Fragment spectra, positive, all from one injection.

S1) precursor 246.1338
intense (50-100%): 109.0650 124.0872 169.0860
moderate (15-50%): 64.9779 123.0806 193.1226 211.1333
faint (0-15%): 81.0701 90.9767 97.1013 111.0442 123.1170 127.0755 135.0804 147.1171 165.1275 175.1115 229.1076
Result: C11H20NO5+; most likely C11H16O5 as [M+NH4]+. No structure assigned. RT = 167 s.
Assigned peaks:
- m/z 81.0701 C6H9+
- m/z 97.1013 C7H13+
- m/z 109.0650 C7H9O+
- m/z 111.0442 C6H7O2+
- m/z 123.0806 C8H11O+
- m/z 123.1170 C9H15+
- m/z 127.0755 C7H11O2+
- m/z 135.0804 C9H11O+
- m/z 169.0860 C9H13O3+ (loss of C2H7NO2)
- m/z 229.1076 C11H17O5+ (loss of NH3)

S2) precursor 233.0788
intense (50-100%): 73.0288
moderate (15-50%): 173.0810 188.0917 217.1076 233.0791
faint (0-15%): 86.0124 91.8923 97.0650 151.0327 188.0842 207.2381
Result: Not annotated. RT = 266 s

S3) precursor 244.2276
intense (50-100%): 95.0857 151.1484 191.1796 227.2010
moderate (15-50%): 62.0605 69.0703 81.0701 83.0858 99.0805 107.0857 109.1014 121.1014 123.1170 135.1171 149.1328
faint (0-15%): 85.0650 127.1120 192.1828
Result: The ion is C14H30NO2+. RT = 281 s.
Assigned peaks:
- m/z 69.0703 C5H9+
- m/z 81.0701 C6H9+
- m/z 83.0858 C6H11+
- m/z 85.0650 C5H9O+
- m/z 95.0857 C7H11+
- m/z 99.0805 C6H11O+
- m/z 107.0857 C8H11+
- m/z 109.1014 C8H13+
- m/z 121.1014 C9H13+
- m/z 123.1170 C9H15+
- m/z 127.1120 C8H15O+
- m/z 149.1328 C11H17+ (loss of C3H13NO2)
- m/z 151.1484 C11H19+ (loss of C3H11NO2)
- m/z 191.1796 C14H23+ (loss of 2 H2O + NH3)
- m/z 227.2010 C14H27O2+ (loss of NH3)

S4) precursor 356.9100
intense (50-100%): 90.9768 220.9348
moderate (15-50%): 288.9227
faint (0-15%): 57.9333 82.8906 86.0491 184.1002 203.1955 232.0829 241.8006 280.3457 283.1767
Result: No annotation. RT = 312 s

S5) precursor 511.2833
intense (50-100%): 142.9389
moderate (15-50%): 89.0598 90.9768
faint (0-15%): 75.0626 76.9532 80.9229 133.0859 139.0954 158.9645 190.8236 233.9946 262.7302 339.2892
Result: Not annotated. RT = 317 s

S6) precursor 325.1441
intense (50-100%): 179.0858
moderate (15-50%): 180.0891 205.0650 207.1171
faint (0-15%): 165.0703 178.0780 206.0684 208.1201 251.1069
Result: C20H21O4+; most likely C20H20O4 as [M+H]+. No structure assigned. RT = 318 s.
Candidates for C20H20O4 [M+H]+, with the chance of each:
- ethyl 9-(2-ethoxy-2-oxoethyl)fluorene-9-carboxylate, CCOC(=O)CC1(C(=O)OCC)c2ccccc2-c2ccccc21, p=30%
- CCOC(=O)C1(C(=O)OCC)Cc2ccccc2-c2ccccc21 (in silico), p=8%
- diethyl 2-(9H-fluoren-9-yl)propanedioate, CCOC(=O)C(C(=O)OCC)C1c2ccccc2-c2ccccc21, p=7%
- none of these, p=55%
Assigned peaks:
- m/z 165.0703 C13H9+
- m/z 179.0858 C14H11+
- m/z 205.0650 C15H9O+
- m/z 207.1171 C16H15+
- m/z 251.1069 C17H15O2+ (loss of C3H6O2)

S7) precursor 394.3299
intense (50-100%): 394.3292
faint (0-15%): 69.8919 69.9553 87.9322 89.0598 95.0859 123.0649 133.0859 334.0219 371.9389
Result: The ion is C22H45NNaO3+. This ion alone may not settle the call. RT = 319 s.
Assigned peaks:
- m/z 95.0859 C7H11+
- m/z 394.3292 precursor

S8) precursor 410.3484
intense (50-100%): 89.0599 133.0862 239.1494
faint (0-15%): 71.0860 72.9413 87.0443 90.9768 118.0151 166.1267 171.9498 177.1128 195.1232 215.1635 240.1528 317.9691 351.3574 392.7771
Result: C21H48NO6+; most likely C21H44O6 as [M+NH4]+. No structure assigned. Class: Organooxygen compounds. RT = 328 s.
Candidates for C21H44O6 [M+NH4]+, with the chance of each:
- 2-[2-[2-[2-(2-undecoxyethoxy)ethoxy]ethoxy]ethoxy]ethanol, CCCCCCCCCCCOCCOCCOCCOCCOCCO, p=43%
- CCCCCCCCCC(C)OCCOCCOCCOCCOCCO, p=19%
- CCCCCCCCC(CC)OCCOCCOCCOCCOCCO, p=6%
- none of these, p=32%
Assigned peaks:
- m/z 71.0860 C5H11+
- m/z 87.0443 C4H7O2+
- m/z 195.1232 C8H19O5+
- m/z 215.1635 C12H23O3+
- m/z 239.1494 C10H23O6+

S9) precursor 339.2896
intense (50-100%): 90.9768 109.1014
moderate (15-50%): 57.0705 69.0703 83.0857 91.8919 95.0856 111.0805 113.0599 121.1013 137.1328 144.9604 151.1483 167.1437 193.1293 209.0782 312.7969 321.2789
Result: The ion is C21H39O3+. Possibly formed in the source. RT = 355 s.
Assigned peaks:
- m/z 57.0705 C4H9+
- m/z 69.0703 C5H9+
- m/z 83.0857 C6H11+
- m/z 95.0856 C7H11+
- m/z 109.1014 C8H13+
- m/z 111.0805 C7H11O+
- m/z 113.0599 C6H9O2+
- m/z 121.1013 C9H13+
- m/z 137.1328 C10H17+
- m/z 151.1483 C11H19+
- m/z 167.1437 C11H19O+
- m/z 321.2789 C21H37O2+ (loss of H2O)

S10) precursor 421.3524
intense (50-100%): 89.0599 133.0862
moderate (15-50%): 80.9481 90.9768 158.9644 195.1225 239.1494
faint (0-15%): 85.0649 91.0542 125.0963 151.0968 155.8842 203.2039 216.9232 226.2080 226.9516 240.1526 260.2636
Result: C23H49O6+; most likely C23H48O6 as [M+H]+. No structure assigned. Class: Organooxygen compounds. RT = 368 s.
Candidates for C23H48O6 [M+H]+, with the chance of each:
- 2-[2-[2-[2-(2-tridecoxyethoxy)ethoxy]ethoxy]ethoxy]ethanol, CCCCCCCCCCCCCOCCOCCOCCOCCOCCO, p=30%
- none of these, p=70%
Assigned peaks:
- m/z 85.0649 C5H9O+
- m/z 91.0542 C7H7+
- m/z 125.0963 C8H13O+
- m/z 151.0968 C6H15O4+
- m/z 195.1225 C8H19O5+
- m/z 239.1494 C10H23O6+

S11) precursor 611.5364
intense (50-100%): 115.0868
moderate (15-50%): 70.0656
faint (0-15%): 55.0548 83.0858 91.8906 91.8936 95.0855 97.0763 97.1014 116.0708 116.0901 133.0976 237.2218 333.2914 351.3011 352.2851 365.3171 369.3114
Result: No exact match. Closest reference: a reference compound, CCCCCCCCCCCCCCC(=O)OC(CCCCCCC)CCCCCCC(=O)NC(CCCN)C(=O)O ([M+H]+ 597.5201), shifted by +14.0157 (+CH2). Ion C36H71N2O5+, neutral C36H70N2O5. The link is tentative. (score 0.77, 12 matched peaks). RT = 390 s.
Assigned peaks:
- m/z 70.0656 C4H8N+
- m/z 115.0868 C5H11N2O+
- m/z 116.0708 C5H10NO2+
- m/z 133.0976 C5H13N2O2+
- m/z 237.2218 C16H29O+
- m/z 333.2914 C21H37N2O+
- m/z 351.3011 C21H39N2O2+
- m/z 352.2851 C21H38NO3+
- m/z 365.3171 C22H41N2O2+
- m/z 369.3114 C21H41N2O3+

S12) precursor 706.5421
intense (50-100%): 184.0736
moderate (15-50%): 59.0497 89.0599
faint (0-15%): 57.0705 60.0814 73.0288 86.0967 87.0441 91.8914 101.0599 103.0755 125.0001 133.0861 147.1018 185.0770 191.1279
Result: Lipid: PC 30:0 (C38H76NO8P, [M+H]+). RT = 410 s.
Assigned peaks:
- m/z 59.0497 C3H7O+
- m/z 86.0967 C5H12N+
- m/z 87.0441 C4H7O2+
- m/z 103.0755 C5H11O2+
- m/z 125.0001 C2H6O4P+
- m/z 184.0736 C5H15NO4P+

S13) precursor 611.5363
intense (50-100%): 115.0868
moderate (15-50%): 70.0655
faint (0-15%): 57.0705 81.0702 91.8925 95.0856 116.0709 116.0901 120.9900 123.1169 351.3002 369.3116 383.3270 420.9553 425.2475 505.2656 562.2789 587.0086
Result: C36H71N2O5+; most likely C36H70N2O5 as [M+H]+. No structure assigned. Class: Carboxylic acids and derivatives. RT = 412 s.
Candidates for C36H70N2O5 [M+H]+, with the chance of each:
- CCCCCCCCCCCCCC(CC(=O)NC(CCCN)C(=O)O)OC(=O)CCCCCCCCCCCC(C)C (in silico), p=8%
- CC(C)CCCCCCCCCCCC(=O)OC(CCCCCCCCCCC(C)C)CC(=O)NC(CCCN)C(=O)O (in silico), p=3%
- none of these, p=89%
Assigned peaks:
- m/z 70.0655 C4H8N+
- m/z 81.0702 C6H9+
- m/z 115.0868 C5H11N2O+
- m/z 116.0709 C5H10NO2+
- m/z 351.3002 C21H39N2O2+
- m/z 383.3270 C22H43N2O3+

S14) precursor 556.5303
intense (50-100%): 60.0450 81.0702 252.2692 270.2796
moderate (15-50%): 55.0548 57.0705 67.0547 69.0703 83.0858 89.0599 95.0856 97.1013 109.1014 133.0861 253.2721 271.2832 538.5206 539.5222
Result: C34H70NO4+; most likely C34H69NO4 as [M+H]+. No structure assigned. Class: Sphingolipids. RT = 417 s.
Assigned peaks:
- m/z 55.0548 C4H7+
- m/z 57.0705 C4H9+
- m/z 60.0450 C2H6NO+
- m/z 67.0547 C5H7+
- m/z 69.0703 C5H9+
- m/z 81.0702 C6H9+
- m/z 83.0858 C6H11+
- m/z 95.0856 C7H11+
- m/z 97.1013 C7H13+
- m/z 109.1014 C8H13+
- m/z 252.2692 C17H34N+
- m/z 270.2796 C17H36NO+
- m/z 538.5206 C34H68NO3+ (loss of H2O)

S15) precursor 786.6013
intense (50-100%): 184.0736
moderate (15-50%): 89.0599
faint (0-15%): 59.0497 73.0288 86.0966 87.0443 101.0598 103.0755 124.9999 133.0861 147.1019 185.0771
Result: [M+H]+ of PC 36:2, C44H84NO8P (rule-based lipid annotation). RT = 417 s.
Assigned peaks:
- m/z 59.0497 C3H7O+
- m/z 86.0966 C5H12N+
- m/z 87.0443 C4H7O2+
- m/z 184.0736 C5H15NO4P+

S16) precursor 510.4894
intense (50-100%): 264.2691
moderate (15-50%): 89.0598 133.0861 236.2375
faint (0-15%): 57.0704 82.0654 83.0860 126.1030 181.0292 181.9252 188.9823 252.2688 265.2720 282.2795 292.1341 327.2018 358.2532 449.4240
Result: Level 3: Cer 18:1;O2/14:0 | C32H63NO3 | [M+H]+. RT = 420 s.
Assigned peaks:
- m/z 57.0704 C4H9+
- m/z 82.0654 C5H8N+
- m/z 83.0860 C6H11+
- m/z 236.2375 C16H30N+
- m/z 252.2688 C17H34N+
- m/z 264.2691 C18H34N+
- m/z 282.2795 C18H36NO+

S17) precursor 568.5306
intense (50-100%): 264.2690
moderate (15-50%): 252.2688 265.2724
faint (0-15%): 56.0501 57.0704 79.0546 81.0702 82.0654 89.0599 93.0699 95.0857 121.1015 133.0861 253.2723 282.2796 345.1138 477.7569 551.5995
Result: C35H70NO4+; most likely C35H69NO4 as [M+H]+. No structure assigned. Class: Sphingolipids. RT = 432 s.
Candidates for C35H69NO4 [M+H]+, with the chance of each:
- CCCCCCCCCCCCCC=CC(O)C(CO)NC(=O)CCCCCCCCCCCCCCCOC, p=18%
- none of these, p=82%
Assigned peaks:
- m/z 81.0702 C6H9+
- m/z 82.0654 C5H8N+
- m/z 95.0857 C7H11+
- m/z 121.1015 C9H13+
- m/z 252.2688 C17H34N+
- m/z 264.2690 C18H34N+
- m/z 282.2796 C18H36NO+

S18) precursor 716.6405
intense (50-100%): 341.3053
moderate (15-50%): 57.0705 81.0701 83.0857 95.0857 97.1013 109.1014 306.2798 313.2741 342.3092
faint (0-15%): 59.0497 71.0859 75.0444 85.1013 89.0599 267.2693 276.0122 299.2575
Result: The ion is C42H86NO7+. Class: Glycerolipids. RT = 435 s.
Assigned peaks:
- m/z 57.0705 C4H9+
- m/z 59.0497 C3H7O+
- m/z 71.0859 C5H11+
- m/z 75.0444 C3H7O2+
- m/z 81.0701 C6H9+
- m/z 83.0857 C6H11+
- m/z 85.1013 C6H13+
- m/z 95.0857 C7H11+
- m/z 97.1013 C7H13+
- m/z 109.1014 C8H13+
- m/z 267.2693 C18H35O+
- m/z 299.2575 C18H35O3+
- m/z 306.2798 C20H36NO+
- m/z 313.2741 C19H37O3+
- m/z 341.3053 C21H41O3+

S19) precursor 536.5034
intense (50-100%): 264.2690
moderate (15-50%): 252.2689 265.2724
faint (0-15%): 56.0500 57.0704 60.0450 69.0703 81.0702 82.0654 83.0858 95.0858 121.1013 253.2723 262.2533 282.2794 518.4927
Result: Cer 18:1;O2/16:1, C34H65NO3, [M+H]+; ceramide by its class-specific fragments. RT = 440 s.
Assigned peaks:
- m/z 82.0654 C5H8N+
- m/z 252.2689 C17H34N+
- m/z 264.2690 C18H34N+
- m/z 282.2794 C18H36NO+

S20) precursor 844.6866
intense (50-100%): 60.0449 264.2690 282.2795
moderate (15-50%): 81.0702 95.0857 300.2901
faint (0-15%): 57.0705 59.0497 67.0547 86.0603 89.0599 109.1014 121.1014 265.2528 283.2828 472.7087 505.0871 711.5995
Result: C48H94NO10+; most likely C48H93NO10 as [M+H]+. No structure assigned. RT = 452 s.
Assigned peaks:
- m/z 57.0705 C4H9+
- m/z 59.0497 C3H7O+
- m/z 60.0449 C2H6NO+
- m/z 67.0547 C5H7+
- m/z 81.0702 C6H9+
- m/z 86.0603 C4H8NO+
- m/z 95.0857 C7H11+
- m/z 109.1014 C8H13+
- m/z 121.1014 C9H13+
- m/z 264.2690 C18H34N+
- m/z 265.2528 C18H33O+
- m/z 282.2795 C18H36NO+
- m/z 300.2901 C18H38NO2+

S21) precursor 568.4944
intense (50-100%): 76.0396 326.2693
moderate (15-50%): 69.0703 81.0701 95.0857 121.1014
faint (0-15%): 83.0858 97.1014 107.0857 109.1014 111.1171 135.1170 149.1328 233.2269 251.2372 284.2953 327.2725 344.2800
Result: C34H66NO5+; most likely C34H65NO5 as [M+H]+. No structure assigned. Class: Carboxylic acids and derivatives. RT = 452 s.
Candidates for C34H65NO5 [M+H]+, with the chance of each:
- CC(C)CCCCCCCCCCCC(=O)OC(CCCCCCCCCCCC(C)C)CC(=O)NCC(=O)O, p=48%
- none of these, p=52%
Assigned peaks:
- m/z 69.0703 C5H9+
- m/z 76.0396 C2H6NO2+
- m/z 81.0701 C6H9+
- m/z 83.0858 C6H11+
- m/z 95.0857 C7H11+
- m/z 97.1014 C7H13+
- m/z 107.0857 C8H11+
- m/z 109.1014 C8H13+
- m/z 111.1171 C8H15+
- m/z 121.1014 C9H13+
- m/z 135.1170 C10H15+
- m/z 149.1328 C11H17+
- m/z 233.2269 C17H29+
- m/z 251.2372 C17H31O+
- m/z 284.2953 C18H38NO+
- m/z 326.2693 C19H36NO3+
- m/z 344.2800 C19H38NO4+

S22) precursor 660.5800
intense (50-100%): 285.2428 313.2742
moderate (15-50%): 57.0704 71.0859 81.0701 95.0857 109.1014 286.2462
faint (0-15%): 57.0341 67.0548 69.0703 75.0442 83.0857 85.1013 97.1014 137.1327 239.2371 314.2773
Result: C38H78NO7+; most likely C38H74O7 as [M+NH4]+. No structure assigned. Class: Glycerolipids. RT = 459 s.
Assigned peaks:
- m/z 57.0341 C3H5O+
- m/z 57.0704 C4H9+
- m/z 67.0548 C5H7+
- m/z 69.0703 C5H9+
- m/z 71.0859 C5H11+
- m/z 75.0442 C3H7O2+
- m/z 81.0701 C6H9+
- m/z 83.0857 C6H11+
- m/z 85.1013 C6H13+
- m/z 95.0857 C7H11+
- m/z 97.1014 C7H13+
- m/z 109.1014 C8H13+
- m/z 137.1327 C10H17+
- m/z 239.2371 C16H31O+
- m/z 285.2428 C17H33O3+
- m/z 313.2742 C19H37O3+

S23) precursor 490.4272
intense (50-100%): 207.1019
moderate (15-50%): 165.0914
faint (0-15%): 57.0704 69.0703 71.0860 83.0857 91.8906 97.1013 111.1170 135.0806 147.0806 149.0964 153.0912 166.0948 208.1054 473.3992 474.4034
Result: alpha-TOCHOPHERYL ACETATE, C31H52O3, [M+NH4]+, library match (level 2). SMILES CC(=O)Oc1c(C)c(C)c2c(c1C)CCC(C)(CCCC(C)CCCC(C)CCCC(C)C)O2 Chain isomers are possible. (Lipids and lipid-like molecules > Prenol lipids). RT = 463 s.
Assigned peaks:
- m/z 57.0704 C4H9+
- m/z 69.0703 C5H9+
- m/z 71.0860 C5H11+
- m/z 83.0857 C6H11+
- m/z 97.1013 C7H13+
- m/z 111.1170 C8H15+
- m/z 135.0806 C9H11O+
- m/z 147.0806 C10H11O+
- m/z 149.0964 C10H13O+
- m/z 153.0912 C9H13O2+
- m/z 165.0914 C10H13O2+
- m/z 207.1019 C12H15O3+

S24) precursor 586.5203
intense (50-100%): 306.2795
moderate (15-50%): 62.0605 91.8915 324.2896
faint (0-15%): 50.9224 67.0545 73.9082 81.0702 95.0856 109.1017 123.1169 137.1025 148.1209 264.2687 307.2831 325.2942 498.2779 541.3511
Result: C38H68NO3+; most likely C38H67NO3 as [M+H]+. No structure assigned. Class: Fatty Acyls. RT = 463 s.
Candidates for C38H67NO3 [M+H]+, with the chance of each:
- CCCCCC=CCC=CCCCCCCCC(=O)NCCOC(=O)CCCCCCCC=CCC=CCCCCC (in silico), p=17%
- CCCCCC=CCC=CCCCCCCCC(=O)N(CCO)C(=O)CCCCCCCC=CCC=CCCCCC, p=14%
- none of these, p=69%
Assigned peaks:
- m/z 62.0605 C2H8NO+
- m/z 81.0702 C6H9+
- m/z 95.0856 C7H11+
- m/z 109.1017 C8H13+
- m/z 123.1169 C9H15+
- m/z 264.2687 C18H34N+
- m/z 306.2795 C20H36NO+
- m/z 324.2896 C20H38NO2+

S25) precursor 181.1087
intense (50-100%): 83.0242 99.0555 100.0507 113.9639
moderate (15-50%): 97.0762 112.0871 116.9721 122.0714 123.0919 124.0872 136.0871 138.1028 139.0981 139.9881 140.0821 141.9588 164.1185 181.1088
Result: The ion is C8H13N4O+. This ion alone may not settle the call. RT = 467 s.
Assigned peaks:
- m/z 83.0242 C3H3N2O+ (loss of C5H10N2)
- m/z 97.0762 C5H9N2+ (loss of C3H4N2O)
- m/z 99.0555 C4H7N2O+ (loss of C4H6N2)
- m/z 100.0507 C3H6N3O+ (loss of C5H7N)
- m/z 112.0871 C5H10N3+ (loss of C3H3NO)
- m/z 122.0714 C6H8N3+ (loss of C2H5NO)
- m/z 123.0919 C7H11N2+ (loss of CH2N2O)
- m/z 124.0872 C6H10N3+ (loss of C2H3NO)
- m/z 136.0871 C7H10N3+ (loss of CH3NO)
- m/z 138.1028 C7H12N3+ (loss of HNCO)
- m/z 139.0981 C6H11N4+ (loss of C2H2O)
- m/z 140.0821 C6H10N3O+ (loss of C2H3N)
- m/z 181.1088 precursor

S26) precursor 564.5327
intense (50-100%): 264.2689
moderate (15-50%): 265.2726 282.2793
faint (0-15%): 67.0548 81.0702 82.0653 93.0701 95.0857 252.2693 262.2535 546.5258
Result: Level 3: Cer 18:1;O2/18:1 | C36H69NO3 | [M+H]+. RT = 479 s.
Assigned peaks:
- m/z 82.0653 C5H8N+
- m/z 252.2693 C17H34N+
- m/z 262.2535 C18H32N+
- m/z 264.2689 C18H34N+
- m/z 282.2793 C18H36NO+

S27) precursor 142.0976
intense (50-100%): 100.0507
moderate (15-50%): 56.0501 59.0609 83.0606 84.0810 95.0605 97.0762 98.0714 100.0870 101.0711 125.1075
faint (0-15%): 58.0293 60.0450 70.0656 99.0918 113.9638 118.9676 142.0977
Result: The ion is C6H12N3O+. RT = 486 s.
Assigned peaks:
- m/z 56.0501 C3H6N+ (loss of C3H6N2O)
- m/z 58.0293 C2H4NO+ (loss of C4H8N2)
- m/z 59.0609 C2H7N2+ (loss of C4H5NO)
- m/z 60.0450 C2H6NO+ (loss of C4H6N2)
- m/z 70.0656 C4H8N+ (loss of C2H4N2O)
- m/z 83.0606 C4H7N2+ (loss of C2H5NO)
- m/z 84.0810 C5H10N+ (loss of CH2N2O)
- m/z 95.0605 C5H7N2+ (loss of CH5NO)
- m/z 97.0762 C5H9N2+ (loss of CH3NO)
- m/z 98.0714 C4H8N3+ (loss of C2H4O)
- m/z 99.0918 C5H11N2+ (loss of HNCO)
- m/z 100.0507 C3H6N3O+ (loss of C3H6)
- m/z 100.0870 C4H10N3+ (loss of C2H2O)
- m/z 101.0711 C4H9N2O+ (loss of C2H3N)
- m/z 142.0977 precursor

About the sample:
MS platform: Q Exactive
Study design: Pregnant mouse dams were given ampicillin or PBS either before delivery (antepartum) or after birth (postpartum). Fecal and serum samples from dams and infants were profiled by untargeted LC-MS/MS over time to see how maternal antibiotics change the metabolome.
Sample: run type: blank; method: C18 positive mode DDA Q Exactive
Dataset: Maternal Infant Mouse Antibiotics
Tags: antibiotics, milk
